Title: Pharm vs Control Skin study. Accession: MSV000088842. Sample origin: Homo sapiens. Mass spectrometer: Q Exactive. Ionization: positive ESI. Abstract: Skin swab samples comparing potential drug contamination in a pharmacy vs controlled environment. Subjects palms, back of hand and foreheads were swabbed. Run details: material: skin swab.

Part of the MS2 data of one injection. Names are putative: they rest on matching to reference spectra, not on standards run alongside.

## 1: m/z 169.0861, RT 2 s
109.0649(999) [C7H9O+ loss of C2H4O2]
141.0547(708) [C7H9O3+ loss of C2H4]
123.0805(466) [C8H11O+ loss of CH2O2]
111.0443(420) [C6H7O2+ loss of C3H6O]
81.0702(370) [C6H9+ loss of C3H4O3]
95.0861(250) [C7H11+ loss of C2H2O3]
126.0317(187) [C6H6O3+•]
109.0288(134) [C6H5O2+ loss of C3H8O]
125.0601(126) [C7H9O2+ loss of C2H4O]
151.0753(123) [C9H11O2+ loss of H2O]
169.0857(102) [C9H13O3+ precursor]
79.0546(97) [C6H7+ loss of C3H6O3]
141.0912(75) [C8H13O2+ loss of CO]
146.0299(72)
127.0755(65) [C7H11O2+ loss of C2H2O]
123.1177(64)
95.0497(58) [C6H7O+ loss of C3H6O2]
157.0272(56)
What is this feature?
The ion is C9H13O3+. Estimated probability 1.00.

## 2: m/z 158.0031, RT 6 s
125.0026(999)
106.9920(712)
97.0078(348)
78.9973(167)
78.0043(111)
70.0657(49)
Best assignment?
No confident match or formula.

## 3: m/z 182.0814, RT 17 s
136.0758(999) [C8H10NO+ loss of CH2O2]
165.0548(396) [C9H9O3+ loss of NH3]
123.0441(367) [C7H7O2+ loss of C2H5NO]
119.0493(226) [C8H7O+ loss of CH5NO2]
147.0442(198) [C9H7O2+ loss of H2O + NH3]
182.0811(81) [C9H12NO3+ precursor]
91.0543(67) [C7H7+ loss of C2H5NO3]
105.9631(64)
96.0444(59)
87.0442(52)
112.9668(32)
95.0492(26) [C6H7O+ loss of C3H5NO2]
What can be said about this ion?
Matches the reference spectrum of Tyrosine. Formula C9H11NO3, ion [M+H]+, structure NC(Cc1ccc(O)cc1)C(=O)O. (Organic acids and derivatives > Carboxylic acids and derivatives)

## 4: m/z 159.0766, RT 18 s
70.0655(999) [C4H8N+ loss of C2H3NO3]
113.0710(611) [C5H9N2O+ loss of CH2O2]
114.0551(115) [C5H8NO2+ loss of CH3NO]
159.0766(84) [C6H11N2O3+ precursor]
86.0602(50) [C4H8NO+ loss of C2H3NO2]
115.0867(46) [C5H11N2O+ loss of CO2]
116.0708(26)
Identity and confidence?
The ion is C6H11N2O3+. Likely class: Carboxylic acids and derivatives. Estimated probability 1.00.

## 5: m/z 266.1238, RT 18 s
248.1131(999) [C10H18NO6+ loss of H2O]
230.1023(240) [C10H16NO5+ loss of 2 H2O]
266.1230(163) [C10H20NO7+ precursor]
98.0602(144) [C5H8NO+ loss of C5H12O6]
116.0707(139) [C5H10NO2+ loss of C5H10O5]
182.0814(129) [C9H12NO3+ loss of CH8O4]
86.0602(101) [C4H8NO+ loss of C6H12O6]
87.0442(97)
97.0286(70) [C5H5O2+ loss of C5H15NO5]
212.0914(48) [C10H14NO4+ loss of 3 H2O]
194.0813(45) [C10H12NO3+ loss of H8O4]
128.0706(42) [C6H10NO2+ loss of C4H10O5]
164.0712(33) [C9H10NO2+ loss of CH10O5]
69.0338(32)
104.0706(32) [C4H10NO2+ loss of C6H10O5]
158.9964(27)
200.0447(27)
73.0286(25)
What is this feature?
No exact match. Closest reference: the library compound, O=CC(NCC(O)CO)C(O)C(O)C(O)CO ([M+H]+ 254.1234), shifted by +12.0000 (+C). Likely C10H19NO7, observed as [M+H]+. The link is tentative.

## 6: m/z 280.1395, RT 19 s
262.1289(999) [C11H20NO6+ loss of H2O]
216.1234(601) [C10H18NO4+ loss of CH2O2 + H2O]
244.1184(491) [C11H18NO5+ loss of 2 H2O]
72.0812(257) [C4H10N+]
118.0864(201) [C5H12NO2+ loss of C6H10O5]
234.1340(117) [C10H20NO5+ loss of CH2O2]
130.0866(117) [C6H12NO2+ loss of C5H10O5]
196.0972(109) [C10H14NO3+ loss of CH8O4]
198.1125(105) [C10H16NO3+ loss of CH6O4]
97.0284(65) [C5H5O2+ loss of C6H17NO5]
84.0810(62) [C5H10N+ loss of C6H12O7]
127.0394(62)
150.0917(48) [C9H12NO+ loss of C2H10O6]
102.0913(38) [C5H12NO+ loss of C6H10O6]
143.0572(34)
193.8945(31)
163.9878(30)
85.0285(28) [C4H5O2+ loss of C7H17NO5]
What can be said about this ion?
Level 3: related to the [M+H]+ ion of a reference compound, CC(C)(C)C(N)C(=O)OCC(=O)C(O)C(O)C(O)CO, with -CH2 (-14.0157 Da). Likely C11H21NO7, observed as [M+H]+. The link is tentative.

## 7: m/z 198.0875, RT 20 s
152.0820(999) [C7H10N3O+ loss of CH2O2]
198.0878(712) [C8H12N3O3+ precursor]
70.0655(107) [C4H8N+ loss of C4H4N2O3]
85.0286(52) [C4H5O2+ loss of C4H7N3O]
127.0390(34)
170.0302(31)
145.0499(23)
Identity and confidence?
Ion C8H12N3O3+, likely [M+H]+ of C8H11N3O3; structure open. Likely class: Carboxylic acids and derivatives. Estimated probability 0.99.
Structure candidates for C8H11N3O3 [M+H]+, most likely first: N-Acetylhistidine, CC(=O)NC(Cc1cnc[nH]1)C(=O)O (0.46); something else (0.54)

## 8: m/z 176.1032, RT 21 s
159.0766(999) [C6H11N2O3+ loss of NH3]
70.0655(859) [C4H8N+ loss of C2H6N2O3]
113.0711(695) [C5H9N2O+ loss of CH5NO2]
84.0446(331)
115.0867(249) [C5H11N2O+ loss of CH3NO2]
112.0284(131)
116.0710(118) [C5H10NO2+ loss of CH4N2O]
114.0552(101) [C5H8NO2+ loss of CH6N2O]
158.1291(91)
102.0552(90)
130.0866(85)
126.1027(70)
84.0152(66)
158.0815(61)
176.1054(54)
130.0500(53)
73.0845(52)
72.0811(44)
Identity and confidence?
Formula C6H13N3O3, ion [M+H]+. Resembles Citrulline (N=C(O)NCCCC(N)C(=O)O) but not peak for peak; possibly an isomer.

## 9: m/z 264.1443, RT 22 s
200.1283(999) [C10H18NO3+ loss of CH2O2 + H2O]
246.1339(760) [C11H20NO5+ loss of H2O]
228.1235(315) [C11H18NO4+ loss of 2 H2O]
86.0967(263) [C5H12N+ loss of C6H10O6]
218.1391(243) [C10H20NO4+ loss of CH2O2]
131.0580(151)
182.1176(141) [C10H16NO2+ loss of CH6O4]
132.1023(89) [C6H14NO2+ loss of C5H8O4]
87.0316(58)
264.1450(54) [C11H22NO6+ precursor]
98.0964(41) [C6H12N+ loss of C5H10O6]
128.1073(41) [C7H14NO+ loss of C4H8O5]
144.1016(40) [C7H14NO2+ loss of C4H8O4]
88.0396(40)
210.1129(31) [C11H16NO3+ loss of 3 H2O]
114.0554(28)
126.0551(23) [C6H8NO2+ loss of C5H14O4]
164.1075(22) [C10H14NO+ loss of CH8O5]
Best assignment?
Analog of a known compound (CC(C)(C)C(N)C(=O)OCC(=O)C(O)C(O)C(O)CO); mass difference -30.0106, -CH2O. That gives C11H21NO6 ([M+H]+). The link is tentative.

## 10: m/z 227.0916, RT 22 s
167.0705(999) [C9H11O3+ loss of C2H4O2]
177.0548(303) [C10H9O3+ loss of CH6O2]
149.0598(149) [C9H9O2+ loss of C2H6O3]
195.0768(102)
121.0648(86) [C8H9O+ loss of C3H6O4]
209.0924(82)
131.0494(64) [C9H7O+ loss of C2H8O4]
177.0667(56)
159.0443(53) [C10H7O2+ loss of CH8O3]
137.0600(48) [C8H9O2+ loss of C3H6O3]
209.0786(33)
103.0543(33)
140.0464(29)
155.0709(29)
93.0700(25)
107.0492(24)
191.0702(20)
Identity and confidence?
Ion C11H15O5+, likely [M+H]+ of C11H14O5; structure open. Estimated probability 0.96.

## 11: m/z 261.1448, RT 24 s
86.0966(999) [C5H12N+ loss of C6H9NO5]
146.0688(484)
132.1022(422) [C6H14NO2+ loss of C5H7NO3]
261.1451(406) [C11H21N2O5+ precursor]
130.0502(345) [C5H8NO3+ loss of C6H13NO2]
172.1205(254)
203.0818(230)
148.0607(186) [C5H10NO4+ loss of C6H11NO]
86.0603(134) [C4H8NO+ loss of C7H13NO4]
215.1391(130) [C10H19N2O3+ loss of CH2O2]
84.0447(128) [C4H6NO+ loss of C7H15NO4]
112.1123(79) [C7H14N+ loss of C4H7NO5]
149.0126(70)
115.0504(53) [C4H7N2O2+ loss of C7H14O3]
99.0439(52) [C5H7O2+ loss of C6H14N2O3]
70.0658(45) [C4H8N+ loss of C7H13NO5]
122.9967(41)
58.0657(37)
Which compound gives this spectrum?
Ion C11H21N2O5+, likely [M+H]+ of C11H20N2O5; structure open. Likely class: Carboxylic acids and derivatives. Estimated probability 0.94.
Structure candidates for C11H20N2O5 [M+H]+, most likely first: Leu-Glu, CC(C)CC(N)C(=O)NC(CCC(=O)O)C(=O)O (0.16); gamma-Glu-Ile, CCC(C)C(NC(=O)CCC(N)C(=O)O)C(=O)O (0.10); gamma-Glutamylleucine, CC(C)CC(NC(=O)CCC(N)C(=O)O)C(=O)O (0.08); Isoleucylglutamate, CCC(C)C(N)C(=O)NC(CCC(=O)O)C(=O)O (0.06); CCC(C)C(N)C(=O)OC(=O)CCC(N)C(=O)O (0.04); something else (0.56)

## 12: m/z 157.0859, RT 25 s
97.0649(999) [C6H9O+ loss of C2H4O2]
111.0807(728) [C7H11O+ loss of CH2O2]
139.0755(579) [C8H11O2+ loss of H2O]
97.0285(498) [C5H5O2+ loss of C3H8O]
157.0841(490)
125.0234(328)
69.0703(310) [C5H9+ loss of C3H4O3]
99.0441(283) [C5H7O2+ loss of C3H6O]
115.0756(261) [C6H11O2+ loss of C2H2O]
111.0442(195) [C6H7O2+ loss of C2H6O]
71.0495(187) [C4H7O+ loss of C4H6O2]
93.0700(182) [C7H9+ loss of CH2O2 + H2O]
55.0548(165) [C4H7+ loss of C4H6O3]
55.0184(155) [C3H3O+ loss of C5H10O2]
69.0339(147) [C4H5O+ loss of C4H8O2]
83.0493(144) [C5H7O+ loss of C3H6O2]
115.0867(140)
83.0858(127) [C6H11+ loss of C2H2O3]
Best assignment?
Ion C8H13O3+, likely [M+H]+ of C8H12O3; structure open. Estimated probability 0.78.

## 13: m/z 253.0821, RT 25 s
235.0716(999) [C11H11N2O4+ loss of H2O]
253.0822(288) [C11H13N2O5+ precursor]
120.0809(205) [C8H10N+ loss of C3H3NO5]
121.0401(95) [C6H5N2O+ loss of C5H8O4]
217.0615(81) [C11H9N2O3+ loss of 2 H2O]
182.0817(49) [C9H12NO3+ loss of C2HNO2]
139.0505(46) [C6H7N2O2+ loss of C5H6O3]
136.0763(26)
235.1066(25)
91.8914(21)
100.0896(20)
Identity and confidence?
Ion C11H13N2O5+, likely [M+H]+ of C11H12N2O5; structure open. Likely class: Pyridines and derivatives. Estimated probability 0.95.
Structure candidates for C11H12N2O5 [M+H]+, most likely first: O=C(O)CCCC(=O)Nc1ncccc1C(=O)O (in silico) (0.15); something else (0.85)

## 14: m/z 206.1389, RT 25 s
76.0760(999) [C3H10NO+ loss of C6H10O3]
206.1385(545) [C9H20NO4+ precursor]
188.1284(388) [C9H18NO3+ loss of H2O]
128.1072(224)
102.0551(223) [C4H8NO2+ loss of C5H12O2]
142.1227(213) [C8H16NO+ loss of CH2O2 + H2O]
170.1181(156) [C9H16NO2+ loss of 2 H2O]
58.0657(148) [C3H8N+ loss of C6H12O4]
95.0605(113)
171.0656(111)
162.1029(105)
174.1125(99)
86.0966(94)
74.0241(84) [C2H4NO2+ loss of C7H16O2]
125.0601(73)
160.1337(72)
113.0597(62) [C6H9O2+ loss of C3H11NO2]
85.0649(54) [C5H9O+ loss of C4H11NO3]
Which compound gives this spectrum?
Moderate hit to Dexpanthenol, C(CCO)NC(=O)C(O)C(C)(C)CO; C9H19NO4 as [M+H]+. The formula is firmer than the structure.

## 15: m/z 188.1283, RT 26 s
142.1229(999) [C8H16NO+ loss of CH2O2]
86.0967(288) [C5H12N+ loss of C4H6O3]
99.0443(245) [C5H7O2+ loss of C4H11NO]
73.0525(230)
188.1281(202) [C9H18NO3+ precursor]
59.0497(178) [C3H7O+ loss of C6H11NO2]
86.0603(161) [C4H8NO+ loss of C5H10O2]
142.0864(112) [C7H12NO2+ loss of C2H6O]
132.0657(112) [C5H10NO3+ loss of C4H8]
164.9848(87)
110.0964(84) [C7H12N+ loss of C2H6O3]
124.0757(80) [C7H10NO+ loss of C2H8O2]
160.1337(77) [C8H18NO2+ loss of CO]
90.0555(76) [C3H8NO2+ loss of C6H10O]
70.0656(69) [C4H8N+ loss of C5H10O3]
128.1069(67) [C7H14NO+ loss of C2H4O2]
74.0603(64) [C3H8NO+ loss of C6H10O2]
84.0448(53) [C4H6NO+ loss of C5H12O2]
Best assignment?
The ion is C9H18NO3+. Likely class: Carboxylic acids and derivatives. Estimated probability 0.99.

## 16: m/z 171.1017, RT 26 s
125.0599(999) [C7H9O2+ loss of C2H6O]
95.0493(796) [C6H7O+ loss of C3H8O2]
111.0806(543) [C7H11O+ loss of C2H4O2]
153.0911(486) [C9H13O2+ loss of H2O]
81.0701(455) [C6H9+ loss of C3H6O3]
109.0649(443) [C7H9O+ loss of C2H6O2]
125.0963(366) [C8H13O+ loss of CH2O2]
111.0442(348) [C6H7O2+ loss of C3H8O]
83.0494(348) [C5H7O+ loss of C4H8O2]
143.1069(341) [C8H15O2+ loss of CO]
97.0649(301) [C6H9O+ loss of C3H6O2]
55.0548(275) [C4H7+ loss of C5H8O3]
69.0339(269) [C4H5O+ loss of C5H10O2]
71.0495(268) [C4H7O+ loss of C5H8O2]
100.1123(266)
79.0546(256) [C6H7+ loss of C3H8O3]
107.0856(236) [C8H11+ loss of CH2O2 + H2O]
139.0392(217)
Which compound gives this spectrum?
The ion is C9H15O3+. Estimated probability 1.00.

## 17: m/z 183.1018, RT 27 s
95.0493(999) [C6H7O+ loss of C4H8O2]
123.0442(739) [C7H7O2+ loss of C3H8O]
123.0805(581) [C8H11O+ loss of C2H4O2]
95.0857(373) [C7H11+ loss of C3H4O3]
165.0911(360) [C10H13O2+ loss of H2O]
137.0964(358) [C9H13O+ loss of CH2O2]
125.0595(332) [C7H9O2+ loss of C3H6O]
113.9637(276)
155.0703(264) [C8H11O3+ loss of C2H4]
109.0652(231) [C7H9O+ loss of C3H6O2]
183.1000(221) [C10H15O3+ precursor]
93.0699(209) [C7H9+ loss of C3H6O3]
111.0805(204) [C7H11O+ loss of C3H4O2]
97.0648(204) [C6H9O+ loss of C4H6O2]
119.0858(201) [C9H11+ loss of CH2O2 + H2O]
140.0467(177) [C7H8O3+•]
147.0808(167) [C10H11O+ loss of 2 H2O]
71.0495(127) [C4H7O+ loss of C6H8O2]
Identity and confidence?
The ion is C10H15O3+. Estimated probability 1.00.

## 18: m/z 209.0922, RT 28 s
191.0818(999) [C10H11N2O2+ loss of H2O]
209.0939(118) [C10H13N2O3+ precursor]
177.0549(107)
71.0496(96) [C4H7O+ loss of C6H6N2O2]
121.0399(95) [C6H5N2O+ loss of C4H8O2]
121.0653(45) [C8H9O+ loss of C2H4N2O2]
149.0603(24)
159.0440(22)
Annotation?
The ion is C10H13N2O3+. Estimated probability 1.00.

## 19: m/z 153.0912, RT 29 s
95.0493(999) [C6H7O+ loss of C3H6O]
111.0806(659) [C7H11O+ loss of C2H2O]
111.0442(365) [C6H7O2+ loss of C3H6]
121.0398(302)
59.0497(285) [C3H7O+ loss of C6H6O]
125.0600(217) [C7H9O2+ loss of C2H4]
60.0530(198)
153.0914(184) [C9H13O2+ precursor]
93.0701(155) [C7H9+ loss of C2H4O2]
109.0650(145) [C7H9O+ loss of C2H4O]
79.0546(127) [C6H7+ loss of C3H6O2]
107.0492(109) [C7H7O+ loss of C2H6O]
135.0806(100) [C9H11O+ loss of H2O]
107.0856(93) [C8H11+ loss of CH2O2]
93.0337(87) [C6H5O+ loss of C3H8O]
81.0701(69) [C6H9+ loss of C3H4O2]
108.9613(65)
65.0390(58) [C5H5+ loss of C4H8O2]
Identity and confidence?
The ion is C9H13O2+. Estimated probability 1.00. May be an in-source fragment of 16.

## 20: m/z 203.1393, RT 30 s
132.1021(999) [C6H14NO2+ loss of C3H5NO]
86.0966(957) [C5H12N+ loss of C4H7NO3]
157.1328(330) [C8H17N2O+ loss of CH2O2]
125.0597(301) [C7H9O2+ loss of C2H10N2O]
167.0706(255)
185.0811(244)
139.0756(223) [C8H11O2+ loss of CH8N2O]
121.0650(217) [C8H9O+ loss of CH10N2O2]
97.0651(207) [C6H9O+ loss of C3H10N2O2]
111.0806(185) [C7H11O+ loss of C2H8N2O2]
149.0601(180)
141.0545(133)
93.0700(132) [C7H9+ loss of C2H10N2O3]
95.0492(128) [C6H7O+ loss of C3H12N2O2]
79.0546(125) [C6H7+ loss of C3H12N2O3]
85.0285(116) [C4H5O2+ loss of C5H14N2O]
99.0441(116) [C5H7O2+ loss of C4H12N2O]
83.0496(99) [C5H7O+ loss of C4H12N2O2]
What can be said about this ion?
Ion C9H19N2O3+, likely [M+H]+ of C9H18N2O3; structure open. Estimated probability 1.00.
Structure candidates for C9H18N2O3 [M+H]+, most likely first: Ala-Leu, CC(C)CC(NC(=O)C(C)N)C(=O)O (0.46); Ala-Ile, CCC(C)C(NC(=O)C(C)N)C(=O)O (0.24); something else (0.30)
